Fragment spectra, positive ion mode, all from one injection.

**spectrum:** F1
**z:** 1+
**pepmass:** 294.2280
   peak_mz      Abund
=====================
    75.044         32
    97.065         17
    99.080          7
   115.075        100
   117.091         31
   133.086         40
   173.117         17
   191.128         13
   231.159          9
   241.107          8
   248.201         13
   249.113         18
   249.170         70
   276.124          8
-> Ion formula C14H32NO5+; adduct and structure open. RT 4.4 min.
Fragment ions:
  75.044 C3H7O2+
  97.065 C6H9O+
  99.080 C6H11O+
  115.075 C6H11O2+
  117.091 C6H13O2+
  133.086 C6H13O3+
  191.128 C9H19O4+
  231.159 C12H23O4+ (C2H9NO lost)
  249.170 C12H25O5+ (C2H7N lost)

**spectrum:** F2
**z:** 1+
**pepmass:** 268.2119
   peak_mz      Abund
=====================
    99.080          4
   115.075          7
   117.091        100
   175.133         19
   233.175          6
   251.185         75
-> Likely formula C12H26O5 ([M+NH4]+, ion C12H30NO5+). RT 4.7 min.
Fragment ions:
  99.080 C6H11O+
  115.075 C6H11O2+
  117.091 C6H13O2+
  175.133 C9H19O3+ (C3H11NO2 lost)
  233.175 C12H25O4+ (H2O + NH3 lost)
  251.185 C12H27O5+ (NH3 lost)
Possible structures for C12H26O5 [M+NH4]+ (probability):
  3-[3-[3-(3-hydroxypropoxy)propoxy]propoxy]propan-1-ol, OCCCOCCCOCCCOCCCO (0.22)
  CC(O)COCC(C)OC(C)COCC(C)O (0.10)
  CC(O)COC(C)COCC(C)OCC(C)O (0.03)
  other (0.65)

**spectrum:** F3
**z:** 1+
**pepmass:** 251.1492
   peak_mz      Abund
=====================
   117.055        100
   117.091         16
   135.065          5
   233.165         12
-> Likely formula C11H22O6 ([M+H]+, ion C11H23O6+). RT 4.1 min.
Fragment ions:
  117.055 C5H9O3+
  117.091 C6H13O2+
  135.065 C5H11O4+

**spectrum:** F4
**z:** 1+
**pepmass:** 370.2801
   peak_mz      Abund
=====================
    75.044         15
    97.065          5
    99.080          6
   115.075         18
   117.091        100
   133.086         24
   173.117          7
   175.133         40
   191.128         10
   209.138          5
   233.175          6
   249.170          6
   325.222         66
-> Likely formula C17H36O7 ([M+NH4]+, ion C17H40NO7+). RT 4.5 min.
Fragment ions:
  75.044 C3H7O2+
  97.065 C6H9O+
  99.080 C6H11O+
  115.075 C6H11O2+
  117.091 C6H13O2+
  133.086 C6H13O3+
  173.117 C9H17O3+
  175.133 C9H19O3+
  191.128 C9H19O4+
  209.138 C9H21O5+
  325.222 C15H33O7+ (C2H7N lost)

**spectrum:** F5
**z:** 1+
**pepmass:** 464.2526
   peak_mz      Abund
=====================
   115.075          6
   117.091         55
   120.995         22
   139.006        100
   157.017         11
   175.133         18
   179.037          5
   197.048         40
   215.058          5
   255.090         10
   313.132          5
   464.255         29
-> Likely formula C18H38O10S ([M+NH4]+, ion C18H42NO10S+). RT 4.6 min.
Fragment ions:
  115.075 C6H11O2+
  117.091 C6H13O2+
  120.995 C3H5O3S+
  139.006 C3H7O4S+
  157.017 C3H9O5S+
  175.133 C9H19O3+
  179.037 C6H11O4S+
  197.048 C6H13O5S+
  215.058 C6H15O6S+
  255.090 C9H19O6S+
  464.255 precursor

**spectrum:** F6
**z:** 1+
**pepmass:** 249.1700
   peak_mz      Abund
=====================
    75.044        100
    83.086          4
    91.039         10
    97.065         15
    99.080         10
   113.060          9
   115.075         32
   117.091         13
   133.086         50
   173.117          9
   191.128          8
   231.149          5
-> Ion formula C12H25O5+; adduct and structure open. RT 4.2 min.
Fragment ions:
  75.044 C3H7O2+
  83.086 C6H11+
  91.039 C3H7O3+
  97.065 C6H9O+
  99.080 C6H11O+
  113.060 C6H9O2+
  115.075 C6H11O2+
  117.091 C6H13O2+
  133.086 C6H13O3+
  173.117 C9H17O3+ (C3H8O2 lost)
  191.128 C9H19O4+ (C3H6O lost)

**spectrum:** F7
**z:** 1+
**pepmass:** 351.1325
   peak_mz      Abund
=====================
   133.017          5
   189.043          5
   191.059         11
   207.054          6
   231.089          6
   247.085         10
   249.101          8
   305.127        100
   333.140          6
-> Unknown. RT 3.7 min.

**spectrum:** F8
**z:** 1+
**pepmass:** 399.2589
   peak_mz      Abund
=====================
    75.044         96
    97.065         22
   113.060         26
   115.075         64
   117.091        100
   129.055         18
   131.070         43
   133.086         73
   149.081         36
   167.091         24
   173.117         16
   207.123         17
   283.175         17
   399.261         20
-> Likely formula C18H38O9 ([M+H]+, ion C18H39O9+). RT 4.5 min.
Fragment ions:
  75.044 C3H7O2+
  97.065 C6H9O+
  113.060 C6H9O2+
  115.075 C6H11O2+
  117.091 C6H13O2+
  129.055 C6H9O3+
  131.070 C6H11O3+
  133.086 C6H13O3+
  149.081 C6H13O4+
  167.091 C6H15O5+
  173.117 C9H17O3+
  207.123 C9H19O5+
  283.175 C12H27O7+
  399.261 precursor

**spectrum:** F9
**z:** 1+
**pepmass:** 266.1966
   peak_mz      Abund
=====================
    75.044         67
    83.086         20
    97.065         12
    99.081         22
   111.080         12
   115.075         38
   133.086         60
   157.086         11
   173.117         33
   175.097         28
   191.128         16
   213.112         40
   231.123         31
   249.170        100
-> Likely formula C12H24O5 ([M+NH4]+, ion C12H28NO5+). RT 4.2 min.
Fragment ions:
  75.044 C3H7O2+
  83.086 C6H11+
  97.065 C6H9O+
  99.081 C6H11O+
  111.080 C7H11O+
  115.075 C6H11O2+
  133.086 C6H13O3+
  173.117 C9H17O3+ (C3H11NO2 lost)
  191.128 C9H19O4+ (C3H9NO lost)
  249.170 C12H25O5+ (NH3 lost)

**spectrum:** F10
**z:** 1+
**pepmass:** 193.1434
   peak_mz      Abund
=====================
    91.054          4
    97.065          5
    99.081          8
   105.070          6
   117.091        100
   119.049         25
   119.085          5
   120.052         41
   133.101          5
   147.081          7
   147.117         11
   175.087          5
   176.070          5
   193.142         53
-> Likely formula C9H20O4 ([M+H]+, ion C9H21O4+). RT 3.7 min.
Fragment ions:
  91.054 C7H7+
  97.065 C6H9O+ (C3H12O3 lost)
  99.081 C6H11O+ (C3H10O3 lost)
  105.070 C8H9+ (CH12O4 lost)
  117.091 C6H13O2+ (C3H8O2 lost)
  193.142 precursor
Possible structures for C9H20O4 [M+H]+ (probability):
  3-[3-(3-hydroxypropoxy)propoxy]propan-1-ol, OCCCOCCCOCCCO (0.06)
  1-[2-(2-hydroxypropoxy)propoxy]propan-2-ol, CC(O)COCC(C)OCC(C)O (0.06)
  2-[2-(2-hydroxypropoxy)propoxy]propan-1-ol, CC(O)COC(C)COC(C)CO (0.04)
  2-[1-(2-hydroxypropoxy)propan-2-yloxy]propan-1-ol, CC(O)COCC(C)OC(C)CO (0.04)
  other (0.80)

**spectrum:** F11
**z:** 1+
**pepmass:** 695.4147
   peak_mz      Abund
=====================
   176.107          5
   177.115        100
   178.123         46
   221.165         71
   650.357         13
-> No annotation. RT 3.9 min.

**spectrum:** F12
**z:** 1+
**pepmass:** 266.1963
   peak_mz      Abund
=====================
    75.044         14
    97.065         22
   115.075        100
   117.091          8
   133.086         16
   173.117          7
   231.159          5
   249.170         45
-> Likely formula C12H24O5 ([M+NH4]+, ion C12H28NO5+). RT 4.6 min.
Fragment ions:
  75.044 C3H7O2+
  97.065 C6H9O+
  115.075 C6H11O2+
  117.091 C6H13O2+
  133.086 C6H13O3+
  173.117 C9H17O3+ (C3H11NO2 lost)
  231.159 C12H23O4+ (H2O + NH3 lost)
  249.170 C12H25O5+ (NH3 lost)

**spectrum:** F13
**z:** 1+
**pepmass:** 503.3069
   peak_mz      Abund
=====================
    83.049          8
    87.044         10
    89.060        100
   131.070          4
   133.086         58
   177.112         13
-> C22H46O12, [M+H]+: undecaethylene glycol or an isomer (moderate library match). OCCOCCOCCOCCOCCOCCOCCOCCOCCOCCOCCO. RT 4.3 min.
Fragment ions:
  87.044 C4H7O2+
  89.060 C4H9O2+
  131.070 C6H11O3+
  133.086 C6H13O3+
  177.112 C8H17O4+

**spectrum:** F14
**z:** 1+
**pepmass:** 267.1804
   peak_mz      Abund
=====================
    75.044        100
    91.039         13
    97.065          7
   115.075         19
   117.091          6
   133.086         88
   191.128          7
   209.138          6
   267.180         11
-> Ion formula C12H27O6+; adduct and structure open. RT 3.8 min.
Fragment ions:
  75.044 C3H7O2+
  91.039 C3H7O3+
  97.065 C6H9O+
  115.075 C6H11O2+
  117.091 C6H13O2+
  133.086 C6H13O3+
  191.128 C9H19O4+ (C3H8O2 lost)
  209.138 C9H21O5+ (C3H6O lost)
  267.180 precursor

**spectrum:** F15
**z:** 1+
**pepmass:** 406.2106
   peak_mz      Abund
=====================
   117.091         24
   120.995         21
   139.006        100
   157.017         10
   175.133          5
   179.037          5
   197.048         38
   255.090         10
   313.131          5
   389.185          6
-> Likely formula C15H32O9S ([M+NH4]+, ion C15H36NO9S+). RT 3.9 min.
Fragment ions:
  117.091 C6H13O2+
  120.995 C3H5O3S+
  139.006 C3H7O4S+
  157.017 C3H9O5S+
  175.133 C9H19O3+
  179.037 C6H11O4S+
  197.048 C6H13O5S+
  313.131 C12H25O7S+ (C3H11NO2 lost)
  389.185 C15H33O9S+ (NH3 lost)
Possible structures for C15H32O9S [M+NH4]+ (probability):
  CC(CO)OCC(C)OCC(C)OCC(C)OCC(O)CS(=O)(=O)O (in silico) (0.06)
  CC(O)COC(C)COC(C)COC(C)COCC(O)CS(=O)(=O)O (in silico) (0.04)
  other (0.90)

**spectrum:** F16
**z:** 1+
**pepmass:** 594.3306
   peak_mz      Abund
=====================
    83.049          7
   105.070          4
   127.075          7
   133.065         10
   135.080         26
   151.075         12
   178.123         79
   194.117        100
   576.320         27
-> Level 4: C28H52NO10S+. RT 4.8 min.
Fragment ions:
  83.049 C5H7O+
  105.070 C8H9+
  127.075 C7H11O2+
  133.065 C9H9O+
  135.080 C9H11O+
  151.075 C9H11O2+
  178.123 C11H16NO+
  194.117 C11H16NO2+
  576.320 C28H50NO9S+ (H2O lost)

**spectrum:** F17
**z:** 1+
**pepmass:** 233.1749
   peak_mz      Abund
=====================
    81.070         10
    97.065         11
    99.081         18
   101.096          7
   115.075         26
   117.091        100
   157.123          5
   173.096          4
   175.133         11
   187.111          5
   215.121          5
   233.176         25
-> Ion formula C12H25O4+; adduct and structure open. RT 4.6 min.
Fragment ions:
  81.070 C6H9+
  97.065 C6H9O+
  99.081 C6H11O+
  101.096 C6H13O+
  115.075 C6H11O2+
  117.091 C6H13O2+
  157.123 C9H17O2+ (C3H8O2 lost)
  175.133 C9H19O3+ (C3H6O lost)
  233.176 precursor

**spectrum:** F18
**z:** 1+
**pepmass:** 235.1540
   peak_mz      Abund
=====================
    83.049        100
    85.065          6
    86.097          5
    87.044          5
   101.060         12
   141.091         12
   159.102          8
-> Ion formula C11H23O5+; adduct and structure open. RT 3.9 min.
Fragment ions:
  83.049 C5H7O+
  85.065 C5H9O+
  87.044 C4H7O2+
  101.060 C5H9O2+
  141.091 C8H13O2+ (C3H10O3 lost)
  159.102 C8H15O3+ (C3H8O2 lost)

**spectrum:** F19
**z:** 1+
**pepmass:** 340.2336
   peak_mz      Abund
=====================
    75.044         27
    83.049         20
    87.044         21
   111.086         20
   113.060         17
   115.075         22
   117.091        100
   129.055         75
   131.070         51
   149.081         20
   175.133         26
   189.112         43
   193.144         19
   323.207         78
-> Likely formula C15H30O7 ([M+NH4]+, ion C15H34NO7+). RT 4.3 min.
Fragment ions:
  75.044 C3H7O2+
  83.049 C5H7O+
  87.044 C4H7O2+
  113.060 C6H9O2+
  115.075 C6H11O2+
  117.091 C6H13O2+
  129.055 C6H9O3+
  131.070 C6H11O3+
  149.081 C6H13O4+
  175.133 C9H19O3+
  193.144 C9H21O4+
  323.207 C15H31O7+ (NH3 lost)

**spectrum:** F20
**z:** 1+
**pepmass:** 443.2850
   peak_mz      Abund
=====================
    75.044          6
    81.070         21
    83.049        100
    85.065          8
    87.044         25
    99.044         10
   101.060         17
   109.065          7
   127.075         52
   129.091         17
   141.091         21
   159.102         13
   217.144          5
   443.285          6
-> Tentative composition C20H43O10+. RT 4.7 min.
Fragment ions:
  75.044 C3H7O2+
  81.070 C6H9+
  83.049 C5H7O+
  85.065 C5H9O+
  87.044 C4H7O2+
  99.044 C5H7O2+
  101.060 C5H9O2+
  109.065 C7H9O+
  127.075 C7H11O2+
  129.091 C7H13O2+
  141.091 C8H13O2+
  159.102 C8H15O3+
  217.144 C11H21O4+
  443.285 precursor

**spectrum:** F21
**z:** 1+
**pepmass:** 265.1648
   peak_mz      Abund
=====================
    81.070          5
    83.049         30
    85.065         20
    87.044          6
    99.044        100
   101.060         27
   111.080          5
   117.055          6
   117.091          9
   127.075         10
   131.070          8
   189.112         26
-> Ion formula C12H25O6+; adduct and structure open. RT 4.0 min.
Fragment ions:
  81.070 C6H9+
  83.049 C5H7O+
  85.065 C5H9O+
  87.044 C4H7O2+
  99.044 C5H7O2+
  101.060 C5H9O2+
  111.080 C7H11O+
  117.055 C5H9O3+
  117.091 C6H13O2+
  127.075 C7H11O2+
  131.070 C6H11O3+
  189.112 C9H17O4+ (C3H8O2 lost)

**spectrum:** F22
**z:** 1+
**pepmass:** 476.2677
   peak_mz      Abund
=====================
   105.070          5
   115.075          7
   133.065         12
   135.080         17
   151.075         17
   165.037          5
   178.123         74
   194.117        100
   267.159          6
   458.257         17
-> Level 4: C23H41NO7S | [M+H]+. RT 4.7 min.
Fragment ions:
  105.070 C8H9+
  115.075 C6H11O2+
  133.065 C9H9O+
  135.080 C9H11O+
  151.075 C9H11O2+
  165.037 C9H9OS+
  178.123 C11H16NO+
  194.117 C11H16NO2+
  267.159 C15H23O4+
  458.257 C23H40NO6S+ (H2O lost)

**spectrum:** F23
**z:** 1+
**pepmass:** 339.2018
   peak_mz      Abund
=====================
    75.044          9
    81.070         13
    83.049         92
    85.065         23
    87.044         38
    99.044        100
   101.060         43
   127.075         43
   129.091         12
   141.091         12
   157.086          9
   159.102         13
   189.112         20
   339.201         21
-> Likely formula C15H30O8 ([M+H]+, ion C15H31O8+). RT 4.2 min.
Fragment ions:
  75.044 C3H7O2+
  81.070 C6H9+
  83.049 C5H7O+
  85.065 C5H9O+
  87.044 C4H7O2+
  99.044 C5H7O2+
  101.060 C5H9O2+
  127.075 C7H11O2+
  129.091 C7H13O2+
  141.091 C8H13O2+
  157.086 C8H13O3+
  159.102 C8H15O3+
  189.112 C9H17O4+
  339.201 precursor

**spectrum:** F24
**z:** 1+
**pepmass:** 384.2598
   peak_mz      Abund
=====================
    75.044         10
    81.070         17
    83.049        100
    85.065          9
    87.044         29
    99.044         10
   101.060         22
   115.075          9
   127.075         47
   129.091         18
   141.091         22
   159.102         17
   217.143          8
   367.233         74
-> Likely formula C17H34O8 ([M+NH4]+, ion C17H38NO8+). RT 4.4 min.
Fragment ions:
  75.044 C3H7O2+
  81.070 C6H9+
  83.049 C5H7O+
  85.065 C5H9O+
  87.044 C4H7O2+
  99.044 C5H7O2+
  101.060 C5H9O2+
  115.075 C6H11O2+
  127.075 C7H11O2+
  129.091 C7H13O2+
  141.091 C8H13O2+
  159.102 C8H15O3+
  367.233 C17H35O8+ (NH3 lost)

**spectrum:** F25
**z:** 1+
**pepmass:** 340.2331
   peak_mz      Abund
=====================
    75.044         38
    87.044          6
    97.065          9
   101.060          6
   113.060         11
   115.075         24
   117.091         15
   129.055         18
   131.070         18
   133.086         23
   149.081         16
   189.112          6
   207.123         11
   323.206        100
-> Likely formula C15H30O7 ([M+NH4]+, ion C15H34NO7+). RT 4.7 min.
Fragment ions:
  75.044 C3H7O2+
  87.044 C4H7O2+
  97.065 C6H9O+
  101.060 C5H9O2+
  113.060 C6H9O2+
  115.075 C6H11O2+
  117.091 C6H13O2+
  129.055 C6H9O3+
  131.070 C6H11O3+
  133.086 C6H13O3+
  149.081 C6H13O4+
  207.123 C9H19O5+
  323.206 C15H31O7+ (NH3 lost)

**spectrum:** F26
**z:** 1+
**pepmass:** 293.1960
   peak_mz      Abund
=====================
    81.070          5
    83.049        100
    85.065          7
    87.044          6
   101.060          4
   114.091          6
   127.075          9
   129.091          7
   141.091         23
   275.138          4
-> Likely formula C14H28O6 ([M+H]+, ion C14H29O6+). RT 3.9 min.
Fragment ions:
  81.070 C6H9+
  83.049 C5H7O+
  85.065 C5H9O+
  87.044 C4H7O2+
  101.060 C5H9O2+
  127.075 C7H11O2+
  129.091 C7H13O2+
  141.091 C8H13O2+

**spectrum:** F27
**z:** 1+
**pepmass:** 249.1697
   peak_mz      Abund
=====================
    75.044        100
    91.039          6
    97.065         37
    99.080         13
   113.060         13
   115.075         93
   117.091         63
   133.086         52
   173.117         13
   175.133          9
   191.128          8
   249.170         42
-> Ion formula C12H25O5+; adduct and structure open. RT 4.7 min.
Fragment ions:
  75.044 C3H7O2+
  91.039 C3H7O3+
  97.065 C6H9O+
  99.080 C6H11O+
  113.060 C6H9O2+
  115.075 C6H11O2+
  117.091 C6H13O2+
  133.086 C6H13O3+
  173.117 C9H17O3+ (C3H8O2 lost)
  175.133 C9H19O3+ (C3H6O2 lost)
  191.128 C9H19O4+ (C3H6O lost)
  249.170 precursor

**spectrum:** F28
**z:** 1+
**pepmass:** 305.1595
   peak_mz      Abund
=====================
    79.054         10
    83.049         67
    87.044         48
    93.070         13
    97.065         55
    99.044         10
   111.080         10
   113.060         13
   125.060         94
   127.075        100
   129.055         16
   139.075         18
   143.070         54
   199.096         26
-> Tentative composition C14H25O7+. RT 4.0 min.
Fragment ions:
  79.054 C6H7+
  83.049 C5H7O+
  87.044 C4H7O2+
  93.070 C7H9+
  97.065 C6H9O+
  99.044 C5H7O2+
  111.080 C7H11O+
  113.060 C6H9O2+
  125.060 C7H9O2+
  127.075 C7H11O2+
  129.055 C6H9O3+
  139.075 C8H11O2+
  143.070 C7H11O3+
  199.096 C10H15O4+

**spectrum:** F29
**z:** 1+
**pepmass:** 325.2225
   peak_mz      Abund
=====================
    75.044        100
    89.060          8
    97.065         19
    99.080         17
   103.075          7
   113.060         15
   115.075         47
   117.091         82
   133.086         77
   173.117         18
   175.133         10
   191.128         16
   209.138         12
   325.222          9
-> Likely formula C15H32O7 ([M+H]+, ion C15H33O7+). Class: Glycerolipids. RT 4.5 min.
Fragment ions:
  75.044 C3H7O2+
  89.060 C4H9O2+
  97.065 C6H9O+
  99.080 C6H11O+
  103.075 C5H11O2+
  113.060 C6H9O2+
  115.075 C6H11O2+
  117.091 C6H13O2+
  133.086 C6H13O3+
  173.117 C9H17O3+
  175.133 C9H19O3+
  191.128 C9H19O4+
  209.138 C9H21O5+
  325.222 precursor
Possible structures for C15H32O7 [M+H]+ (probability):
  CC(CO)OCC(C)OCC(C)OCC(C)OCC(O)CO (in silico) (0.06)
  CC(O)COC(C)COC(C)COC(C)COCC(O)CO (in silico) (0.06)
  other (0.88)

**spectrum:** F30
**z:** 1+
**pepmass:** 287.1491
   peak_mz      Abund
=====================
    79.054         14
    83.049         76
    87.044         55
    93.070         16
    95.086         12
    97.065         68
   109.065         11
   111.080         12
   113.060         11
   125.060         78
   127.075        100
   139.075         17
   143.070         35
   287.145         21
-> Ion formula C14H23O6+; adduct and structure open. RT 4.0 min.
Fragment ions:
  79.054 C6H7+
  83.049 C5H7O+
  87.044 C4H7O2+
  93.070 C7H9+
  95.086 C7H11+
  97.065 C6H9O+
  109.065 C7H9O+
  111.080 C7H11O+
  113.060 C6H9O2+
  125.060 C7H9O2+
  127.075 C7H11O2+
  139.075 C8H11O2+
  143.070 C7H11O3+

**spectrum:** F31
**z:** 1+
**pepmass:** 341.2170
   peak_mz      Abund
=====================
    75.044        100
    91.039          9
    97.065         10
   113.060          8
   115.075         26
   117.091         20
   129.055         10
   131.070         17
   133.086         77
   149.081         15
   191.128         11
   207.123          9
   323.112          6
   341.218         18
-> Likely formula C15H32O8 ([M+H]+, ion C15H33O8+). Class: Glycerolipids. RT 3.7 min.
Fragment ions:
  75.044 C3H7O2+
  91.039 C3H7O3+
  97.065 C6H9O+
  113.060 C6H9O2+
  115.075 C6H11O2+
  117.091 C6H13O2+
  129.055 C6H9O3+
  131.070 C6H11O3+
  133.086 C6H13O3+
  149.081 C6H13O4+
  191.128 C9H19O4+
  207.123 C9H19O5+
  341.218 precursor

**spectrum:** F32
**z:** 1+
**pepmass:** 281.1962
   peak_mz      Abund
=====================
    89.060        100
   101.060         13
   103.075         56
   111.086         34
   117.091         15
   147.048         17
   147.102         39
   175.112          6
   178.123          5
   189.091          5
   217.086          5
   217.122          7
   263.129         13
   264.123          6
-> Likely formula C13H28O6 ([M+H]+, ion C13H29O6+). RT 4.2 min.
Fragment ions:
  89.060 C4H9O2+
  101.060 C5H9O2+
  103.075 C5H11O2+
  117.091 C6H13O2+
  147.102 C7H15O3+

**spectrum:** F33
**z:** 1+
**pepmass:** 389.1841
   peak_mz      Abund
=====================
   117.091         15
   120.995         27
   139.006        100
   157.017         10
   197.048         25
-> Likely formula C15H32O9S ([M+H]+, ion C15H33O9S+). RT 3.8 min.
Fragment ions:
  117.091 C6H13O2+
  120.995 C3H5O3S+
  139.006 C3H7O4S+
  157.017 C3H9O5S+
  197.048 C6H13O5S+

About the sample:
Source given for the study: environmental samples
Mass spectrometer: Q Exactive
Preparation in this study: DOM extracted from seawater by solid-phase extraction (PPL cartridges); analysed by LC-MS on a Q Exactive.
Extract: solid-phase extraction (PPL)
Method: Q Exactive LC-MS
Setting: coral reef
Material: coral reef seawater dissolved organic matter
Study: DOM - Curacao Coral Reef
Keywords: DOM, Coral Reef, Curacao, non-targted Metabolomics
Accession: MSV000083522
